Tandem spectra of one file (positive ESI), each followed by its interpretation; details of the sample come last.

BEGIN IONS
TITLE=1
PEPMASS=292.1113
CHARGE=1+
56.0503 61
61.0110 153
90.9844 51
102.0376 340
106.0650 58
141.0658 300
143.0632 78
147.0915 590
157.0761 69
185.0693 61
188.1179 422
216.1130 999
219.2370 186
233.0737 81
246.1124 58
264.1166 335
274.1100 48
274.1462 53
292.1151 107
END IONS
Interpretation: Ion C14H18N3O2S+, likely [M+H]+ of C14H17N3O2S; structure open. Confidence 0.74. Retention time: 277 s.
Fragment ions: 292.1151 precursor; 264.1166 C13H18N3OS+; 233.0737 C12H13N2OS+; 216.1130 C12H14N3O+; 188.1179 C11H14N3+; 157.0761 C10H9N2+; 147.0915 C9H11N2+; 143.0632 C6H11N2S+; 141.0658 C6H9N2O2+; 106.0650 C7H8N+; 102.0376 C4H8NS+; 90.9844 C2H3O2S+; 61.0110 C2H5S+; 56.0503 C3H6N+

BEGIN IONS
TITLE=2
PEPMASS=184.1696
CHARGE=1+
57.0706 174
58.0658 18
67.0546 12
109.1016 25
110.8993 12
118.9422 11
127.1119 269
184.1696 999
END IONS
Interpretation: Composition C11H22NO+; not identified further. Confidence 1.00. Retention time: 279 s.
Fragment ions: 184.1696 precursor; 127.1119 C8H15O+; 109.1016 C8H13+; 67.0546 C5H7+; 58.0658 C3H8N+; 57.0706 C4H9+

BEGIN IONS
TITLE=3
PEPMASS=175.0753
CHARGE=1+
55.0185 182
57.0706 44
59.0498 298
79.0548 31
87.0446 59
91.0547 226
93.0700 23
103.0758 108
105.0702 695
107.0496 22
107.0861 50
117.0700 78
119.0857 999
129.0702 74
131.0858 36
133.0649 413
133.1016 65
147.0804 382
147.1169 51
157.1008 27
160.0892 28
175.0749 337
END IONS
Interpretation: Composition C11H11O2+; not identified further. Confidence 1.00. Retention time: 287 s.
Fragment ions: 175.0749 precursor; 147.0804 C10H11O+; 133.0649 C9H9O+; 129.0702 C10H9+; 119.0857 C9H11+; 117.0700 C9H9+; 105.0702 C8H9+; 91.0547 C7H7+; 87.0446 C4H7O2+; 59.0498 C3H7O+; 55.0185 C3H3O+

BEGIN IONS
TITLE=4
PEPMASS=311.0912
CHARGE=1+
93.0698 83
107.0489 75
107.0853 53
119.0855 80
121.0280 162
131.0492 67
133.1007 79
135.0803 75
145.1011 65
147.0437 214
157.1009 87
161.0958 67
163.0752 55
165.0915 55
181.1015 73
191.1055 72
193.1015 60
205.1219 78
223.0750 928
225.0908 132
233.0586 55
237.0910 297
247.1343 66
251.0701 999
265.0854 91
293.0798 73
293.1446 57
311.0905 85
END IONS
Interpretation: Ion C18H15O5+, likely [M+H]+ of C18H14O5; structure open. Confidence 0.86. Retention time: 294 s.
Fragment ions: 311.0905 precursor; 265.0854 C17H13O3+; 251.0701 C16H11O3+; 237.0910 C16H13O2+; 225.0908 C15H13O2+; 223.0750 C15H11O2+; 193.1015 C15H13+; 181.1015 C14H13+; 163.0752 C10H11O2+; 147.0437 C9H7O2+; 131.0492 C9H7O+; 121.0280 C7H5O2+; 107.0489 C7H7O+; 93.0698 C7H9+

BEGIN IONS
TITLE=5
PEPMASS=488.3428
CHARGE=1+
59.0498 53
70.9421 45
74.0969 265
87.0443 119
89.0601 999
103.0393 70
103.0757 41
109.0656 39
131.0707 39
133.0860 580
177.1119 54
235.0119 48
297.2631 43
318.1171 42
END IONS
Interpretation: Composition C22H50NO10+; not identified further. Likely class: Organooxygen compounds. Confidence 0.96. Retention time: 296 s.
Fragment ions: 177.1119 C8H17O4+; 133.0860 C6H13O3+; 103.0757 C5H11O2+; 103.0393 C4H7O3+; 89.0601 C4H9O2+; 87.0443 C4H7O2+; 59.0498 C3H7O+

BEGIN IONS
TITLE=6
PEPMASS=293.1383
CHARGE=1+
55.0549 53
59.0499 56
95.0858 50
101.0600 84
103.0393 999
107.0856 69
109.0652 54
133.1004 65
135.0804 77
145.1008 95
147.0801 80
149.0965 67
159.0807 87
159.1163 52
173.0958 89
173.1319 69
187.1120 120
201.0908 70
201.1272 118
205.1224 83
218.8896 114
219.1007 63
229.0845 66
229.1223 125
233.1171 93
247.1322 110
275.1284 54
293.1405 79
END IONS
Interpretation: Ion C16H21O5+, likely [M+H]+ of C16H20O5; structure open. Confidence 0.84. Retention time: 296 s.
Fragment ions: 293.1405 precursor; 275.1284 C16H19O4+; 247.1322 C15H19O3+; 233.1171 C14H17O3+; 229.1223 C15H17O2+; 205.1224 C13H17O2+; 201.1272 C14H17O+; 201.0908 C13H13O2+; 187.1120 C13H15O+; 173.1319 C13H17+; 173.0958 C12H13O+; 159.1163 C12H15+; 159.0807 C11H11O+; 149.0965 C10H13O+; 147.0801 C10H11O+; 145.1008 C11H13+; 135.0804 C9H11O+; 133.1004 C10H13+; 109.0652 C7H9O+; 107.0856 C8H11+; 103.0393 C4H7O3+; 101.0600 C5H9O2+; 95.0858 C7H11+; 59.0499 C3H7O+; 55.0549 C4H7+

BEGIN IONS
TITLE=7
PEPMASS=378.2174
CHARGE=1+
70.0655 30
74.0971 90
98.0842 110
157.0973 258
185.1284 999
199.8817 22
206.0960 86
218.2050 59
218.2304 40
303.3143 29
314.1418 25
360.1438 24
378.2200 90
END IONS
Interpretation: Ion C23H28N3O2+, likely [M+H]+ of C23H27N3O2; structure open. Confidence 0.99. Retention time: 297 s.
Structure candidates for C23H27N3O2 [M+H]+, most likely first: O=C(O)CN1CCN(CCCN2c3ccccc3C=Cc3ccccc32)CC1 (in silico): 22%; not listed: 78%
Fragment ions: 378.2200 precursor; 206.0960 C15H12N+; 185.1284 C9H17N2O2+; 157.0973 C7H13N2O2+; 74.0971 C4H12N+

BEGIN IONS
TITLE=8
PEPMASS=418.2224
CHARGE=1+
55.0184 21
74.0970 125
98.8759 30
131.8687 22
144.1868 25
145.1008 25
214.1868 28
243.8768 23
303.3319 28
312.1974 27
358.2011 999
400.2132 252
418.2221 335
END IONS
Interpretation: Composition C23H32NO6+; not identified further. Confidence 1.00. Retention time: 301 s.
Fragment ions: 418.2221 precursor; 400.2132 C23H30NO5+; 358.2011 C21H28NO4+; 74.0970 C4H12N+

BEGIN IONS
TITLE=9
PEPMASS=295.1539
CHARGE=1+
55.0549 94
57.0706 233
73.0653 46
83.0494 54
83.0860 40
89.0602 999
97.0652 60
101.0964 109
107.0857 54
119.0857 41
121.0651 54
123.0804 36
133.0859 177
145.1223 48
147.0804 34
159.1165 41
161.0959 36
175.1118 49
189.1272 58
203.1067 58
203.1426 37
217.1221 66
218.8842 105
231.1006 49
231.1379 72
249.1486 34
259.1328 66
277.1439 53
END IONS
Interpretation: Ion C16H23O5+, likely [M+H]+ of C16H22O5; structure open. Confidence 0.96. Retention time: 303 s.
Fragment ions: 277.1439 C16H21O4+; 259.1328 C16H19O3+; 231.1379 C15H19O2+; 217.1221 C14H17O2+; 203.1067 C13H15O2+; 189.1272 C13H17O+; 175.1118 C12H15O+; 159.1165 C12H15+; 145.1223 C8H17O2+; 133.0859 C6H13O3+; 121.0651 C8H9O+; 119.0857 C9H11+; 107.0857 C8H11+; 101.0964 C6H13O+; 97.0652 C6H9O+; 89.0602 C4H9O2+; 83.0860 C6H11+; 83.0494 C5H7O+; 73.0653 C4H9O+; 57.0706 C4H9+; 55.0549 C4H7+

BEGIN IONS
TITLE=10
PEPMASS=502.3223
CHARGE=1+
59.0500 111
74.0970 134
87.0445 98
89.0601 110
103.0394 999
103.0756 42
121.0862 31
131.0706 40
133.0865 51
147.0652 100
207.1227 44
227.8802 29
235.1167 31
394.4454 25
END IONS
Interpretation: Ion C22H48NO11+, likely [M+NH4]+ of C22H44O11; structure open. Confidence 0.99. Retention time: 306 s.
Structure candidates for C22H44O11 [M+NH4]+, most likely first: CC(C)(C)OC(=O)COCCOCCOCCOCCOCCOCCOCCOCCO: 34%; COCCOCCOCCOCCOCCOCCOCCOCCOCC(=O)OC(C)C (in silico): 6%; not listed: 60%
Fragment ions: 207.1227 C9H19O5+; 147.0652 C6H11O4+; 133.0865 C6H13O3+; 103.0756 C5H11O2+; 103.0394 C4H7O3+; 89.0601 C4H9O2+; 87.0445 C4H7O2+; 59.0500 C3H7O+

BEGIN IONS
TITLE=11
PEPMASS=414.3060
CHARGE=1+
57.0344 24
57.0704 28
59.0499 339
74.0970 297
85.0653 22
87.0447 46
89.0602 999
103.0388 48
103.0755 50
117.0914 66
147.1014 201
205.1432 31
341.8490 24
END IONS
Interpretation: Composition C19H44NO8+; not identified further. Likely class: Organooxygen compounds. Confidence 0.99. Retention time: 306 s.
Fragment ions: 147.1014 C7H15O3+; 117.0914 C6H13O2+; 103.0755 C5H11O2+; 103.0388 C4H7O3+; 89.0602 C4H9O2+; 87.0447 C4H7O2+; 59.0499 C3H7O+

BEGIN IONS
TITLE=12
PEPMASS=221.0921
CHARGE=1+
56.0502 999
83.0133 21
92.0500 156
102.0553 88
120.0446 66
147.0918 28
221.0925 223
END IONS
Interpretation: Ion C11H13N2O3+, likely [M+H]+ of C11H12N2O3; structure open. Confidence 0.91. Retention time: 310 s.
Structure candidates for C11H12N2O3 [M+H]+, most likely first: 1-(phenylcarbamoyl)azetidine-2-carboxylic acid, O=C(O)C1CCN1C(=O)Nc1ccccc1: 17%; not listed: 83%
Fragment ions: 221.0925 precursor; 120.0446 C7H6NO+; 102.0553 C4H8NO2+; 92.0500 C6H6N+; 56.0502 C3H6N+

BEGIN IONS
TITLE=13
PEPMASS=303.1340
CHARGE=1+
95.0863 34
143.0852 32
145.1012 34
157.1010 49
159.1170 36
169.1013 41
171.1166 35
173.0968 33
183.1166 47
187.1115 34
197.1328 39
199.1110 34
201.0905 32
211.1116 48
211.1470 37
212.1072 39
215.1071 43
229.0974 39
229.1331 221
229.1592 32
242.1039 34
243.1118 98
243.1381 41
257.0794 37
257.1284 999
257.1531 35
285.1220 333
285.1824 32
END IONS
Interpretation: Ion C16H19N2O4+, likely [M+H]+ of C16H18N2O4; structure open. Confidence 0.91. Retention time: 313 s.
Structure candidates for C16H18N2O4 [M+H]+, most likely first: C=CC1=C(C)C(=CC2=C(C)C(CCC(=O)O)C(=O)N2)NC1=O: 8%; C=CC1=C(C)C(=O)NC1=CC1=C(C)C(CCC(=O)O)C(=O)N1: 5%; not listed: 87%
Fragment ions: 257.1284 C15H17N2O2+; 229.1331 C14H17N2O+; 215.1071 C14H15O2+; 211.1116 C15H15O+; 183.1166 C14H15+; 169.1013 C13H13+; 157.1010 C12H13+

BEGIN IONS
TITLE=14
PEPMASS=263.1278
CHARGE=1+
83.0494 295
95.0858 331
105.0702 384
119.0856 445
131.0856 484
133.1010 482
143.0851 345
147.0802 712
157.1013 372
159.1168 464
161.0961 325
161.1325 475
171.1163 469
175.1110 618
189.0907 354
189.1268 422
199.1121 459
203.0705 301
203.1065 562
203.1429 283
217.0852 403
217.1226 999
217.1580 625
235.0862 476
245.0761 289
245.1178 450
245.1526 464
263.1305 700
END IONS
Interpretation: Composition C15H19O4+; not identified further. Confidence 1.00. Retention time: 315 s.
Fragment ions: 263.1305 precursor; 245.1178 C15H17O3+; 217.1226 C14H17O2+; 217.0852 C13H13O3+; 203.1065 C13H15O2+; 203.0705 C12H11O3+; 199.1121 C14H15O+; 189.1268 C13H17O+; 189.0907 C12H13O2+; 175.1110 C12H15O+; 171.1163 C13H15+; 161.1325 C12H17+; 161.0961 C11H13O+; 159.1168 C12H15+; 157.1013 C12H13+; 147.0802 C10H11O+; 143.0851 C11H11+; 133.1010 C10H13+; 131.0856 C10H11+; 119.0856 C9H11+; 105.0702 C8H9+; 95.0858 C7H11+; 83.0494 C5H7O+

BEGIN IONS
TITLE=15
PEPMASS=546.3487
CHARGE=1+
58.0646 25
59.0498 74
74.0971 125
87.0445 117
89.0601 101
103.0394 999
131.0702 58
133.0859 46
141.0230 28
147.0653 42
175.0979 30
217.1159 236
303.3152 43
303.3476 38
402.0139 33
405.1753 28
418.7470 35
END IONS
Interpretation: Ion C24H52NO12+, likely [M+NH4]+ of C24H48O12; structure open. Likely class: Carboxylic acids and derivatives. Confidence 0.95. Retention time: 315 s.
Structure candidates for C24H48O12 [M+NH4]+, most likely first: CC(C)(C)OC(=O)COCCOCCOCCOCCOCCOCCOCCOCCOCCO: 49%; not listed: 51%
Fragment ions: 147.0653 C6H11O4+; 133.0859 C6H13O3+; 131.0702 C6H11O3+; 103.0394 C4H7O3+; 89.0601 C4H9O2+; 87.0445 C4H7O2+; 59.0498 C3H7O+

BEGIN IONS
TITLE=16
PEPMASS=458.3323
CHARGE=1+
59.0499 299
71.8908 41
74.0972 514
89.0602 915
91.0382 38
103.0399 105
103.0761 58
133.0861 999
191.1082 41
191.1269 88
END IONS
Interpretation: Composition C21H48NO9+; not identified further. Likely class: Organooxygen compounds. Confidence 0.97. Retention time: 317 s.
Fragment ions: 133.0861 C6H13O3+; 103.0761 C5H11O2+; 103.0399 C4H7O3+; 89.0602 C4H9O2+; 59.0499 C3H7O+

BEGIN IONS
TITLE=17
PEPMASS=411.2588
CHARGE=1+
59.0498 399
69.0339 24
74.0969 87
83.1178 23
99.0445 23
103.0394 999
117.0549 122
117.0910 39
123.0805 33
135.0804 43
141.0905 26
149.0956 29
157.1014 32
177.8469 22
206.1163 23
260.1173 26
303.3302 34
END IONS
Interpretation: Composition C19H39O9+; not identified further. This ion alone may not settle the call. Confidence 0.91. Retention time: 318 s.
Fragment ions: 135.0804 C9H11O+; 117.0549 C5H9O3+; 103.0394 C4H7O3+; 59.0498 C3H7O+

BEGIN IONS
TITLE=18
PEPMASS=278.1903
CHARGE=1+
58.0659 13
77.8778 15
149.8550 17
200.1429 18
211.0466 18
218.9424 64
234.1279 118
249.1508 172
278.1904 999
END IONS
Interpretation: Composition C20H24N+; not identified further. Confidence 1.00. Retention time: 319 s.
Fragment ions: 278.1904 precursor; 249.1508 C18H19N+•; 234.1279 C17H16N+; 200.1429 C14H18N+; 58.0659 C3H8N+

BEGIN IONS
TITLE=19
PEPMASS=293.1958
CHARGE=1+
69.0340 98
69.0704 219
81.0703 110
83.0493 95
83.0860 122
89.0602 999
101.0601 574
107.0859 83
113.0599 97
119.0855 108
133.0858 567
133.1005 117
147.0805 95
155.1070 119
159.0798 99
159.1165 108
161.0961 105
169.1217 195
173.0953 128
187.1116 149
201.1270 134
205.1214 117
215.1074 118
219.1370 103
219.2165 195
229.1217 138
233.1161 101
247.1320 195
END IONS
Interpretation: Ion C14H29O6+, likely [M+H]+ of C14H28O6; structure open. Confidence 0.96. Retention time: 320 s.
Fragment ions: 161.0961 C11H13O+; 159.1165 C12H15+; 159.0798 C11H11O+; 155.1070 C9H15O2+; 147.0805 C10H11O+; 133.1005 C10H13+; 133.0858 C6H13O3+; 119.0855 C9H11+; 113.0599 C6H9O2+; 107.0859 C8H11+; 101.0601 C5H9O2+; 89.0602 C4H9O2+; 83.0860 C6H11+; 83.0493 C5H7O+; 81.0703 C6H9+; 69.0704 C5H9+; 69.0340 C4H5O+

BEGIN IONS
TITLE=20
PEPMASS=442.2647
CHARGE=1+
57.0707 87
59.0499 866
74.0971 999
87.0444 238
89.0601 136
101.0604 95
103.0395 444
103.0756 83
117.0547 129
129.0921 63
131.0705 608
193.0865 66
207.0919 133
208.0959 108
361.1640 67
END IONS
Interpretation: Composition C19H40NO10+; not identified further. Likely class: Carboxylic acids and derivatives. Confidence 0.95. Retention time: 323 s.
Fragment ions: 193.0865 C11H13O3+; 131.0705 C6H11O3+; 129.0921 C7H13O2+; 117.0547 C5H9O3+; 103.0756 C5H11O2+; 103.0395 C4H7O3+; 101.0604 C5H9O2+; 89.0601 C4H9O2+; 87.0444 C4H7O2+; 59.0499 C3H7O+; 57.0707 C4H9+

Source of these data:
Source given for the study: environmental samples
Instrument: Q Exactive HF
Preparation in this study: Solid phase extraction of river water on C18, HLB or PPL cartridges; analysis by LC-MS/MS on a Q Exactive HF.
Extract: PPL solid phase extraction
Material: river water dissolved organic matter
Title: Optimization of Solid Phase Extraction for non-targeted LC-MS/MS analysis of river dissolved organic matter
